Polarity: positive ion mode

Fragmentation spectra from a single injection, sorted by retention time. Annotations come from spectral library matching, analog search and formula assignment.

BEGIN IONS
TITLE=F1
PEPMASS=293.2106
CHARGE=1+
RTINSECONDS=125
71.050 44 C4H7O+
81.070 67 C6H9+
85.065 67 C5H9O+
91.054 43 C7H7+
93.070 69 C7H9+
95.049 62 C6H7O+
95.086 67 C7H11+
99.044 100 C5H7O2+
107.085 47 C8H11+
121.101 47 C9H13+
123.080 70 C8H11O+
133.101 44 C10H13+
159.116 50 C12H15+
161.132 49 C12H17+
199.148 49 C15H19+ loss of C3H10O3
235.114 50
275.200 68 C18H27O2+ loss of H2O
293.210 80 C18H29O3+ precursor
END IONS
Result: Composition C18H29O3+; not identified further.

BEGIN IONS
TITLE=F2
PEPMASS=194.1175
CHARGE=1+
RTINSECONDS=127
58.066 16 C3H8N+
89.060 6
93.070 1
95.085 1
107.049 2 C7H7O+ loss of C4H9NO
107.085 2
109.101 1
119.085 2
121.101 2 C9H13+ loss of C2H3NO2
135.044 52 C8H7O2+ loss of C3H9N
135.081 2
135.117 2
136.048 2
137.096 4 C9H13O+ loss of C2H3NO
138.066 2
149.132 1
177.127 2
194.118 100 C11H16NO2+ precursor
END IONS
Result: Composition C11H16NO2+; not identified further.
Candidates for C11H16NO2 [M]+, with the chance of each: (4-carboxyphenyl)methyl-trimethylazanium, C[N+](C)(C)Cc1ccc(C(=O)O)cc1: 0.30; something else: 0.70

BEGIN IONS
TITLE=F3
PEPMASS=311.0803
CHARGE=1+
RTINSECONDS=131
81.070 5
92.050 11 C6H6N+
95.049 4
95.086 5
97.065 4
99.044 5
101.060 22
108.044 28 C6H6NO+
123.042 7
123.080 7
155.069 4
156.012 58 C6H6NO2S+
156.077 65 C6H10N3O2+
218.023 10 C6H8N3O4S+ loss of C6H7N
245.103 17 C12H13N4O2+ loss of H2O2S
275.200 4
293.211 5
311.081 100 C12H15N4O4S+ precursor
END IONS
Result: Formula C12H14N4O4S, ion [M+H]+. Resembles Sulfadimethoxine (COc1cc(NS(=O)(=O)c2ccc(N)cc2)nc(OC)n1) but not peak for peak; possibly an isomer. The isomer Sulfadoxine (COc1ncnc(NS(=O)(=O)c2ccc(N)cc2)c1OC) fits about as well. Class: Benzenoids > Benzene and substituted derivatives.

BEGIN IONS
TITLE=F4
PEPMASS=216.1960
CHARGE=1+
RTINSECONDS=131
55.055 29 C4H7+
57.070 27 C4H9+
69.070 59 C5H9+
81.070 55 C6H9+
83.086 71 C6H11+
93.070 23 C7H9+
95.086 52 C7H11+
97.065 45 C6H9O+
97.101 52 C7H13+
107.086 42 C8H11+
111.080 27 C7H11O+
121.101 50 C9H13+ loss of C3H13NO2
123.081 37
135.117 39 C10H15+ loss of C2H11NO2
163.148 100 C12H19+ loss of 2 H2O + NH3
181.123 39
181.159 59 C12H21O+ loss of H2O + NH3
198.185 27 C12H24NO+ loss of H2O
END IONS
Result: Composition C12H26NO2+; not identified further.

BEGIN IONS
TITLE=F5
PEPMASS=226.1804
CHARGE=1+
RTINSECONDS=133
57.070 11 C4H9+
67.055 11 C5H7+
69.070 13 C5H9+
81.070 32 C6H9+
83.086 32 C6H11+
93.070 14 C7H9+
95.086 29 C7H11+
97.065 10 C6H9O+
97.101 20 C7H13+
107.086 23 C8H11+
121.101 21 C9H13+
163.148 37 C12H19+ loss of CH5NO2
173.133 11
180.175 78 C12H22N+ loss of CH2O2
181.159 13 C12H21O+ loss of CH3NO
198.185 11
209.154 24
226.180 100 C13H24NO2+ precursor
END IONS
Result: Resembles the [M+H-H2O]+ spectrum of FA 13:1;O2 (m/z 227.1642); the precursor differs by +HN -O. Ion formula C13H24NO2+. Suggests O replaced by NH (such as acid to amide). Treat the relationship as a lead only.
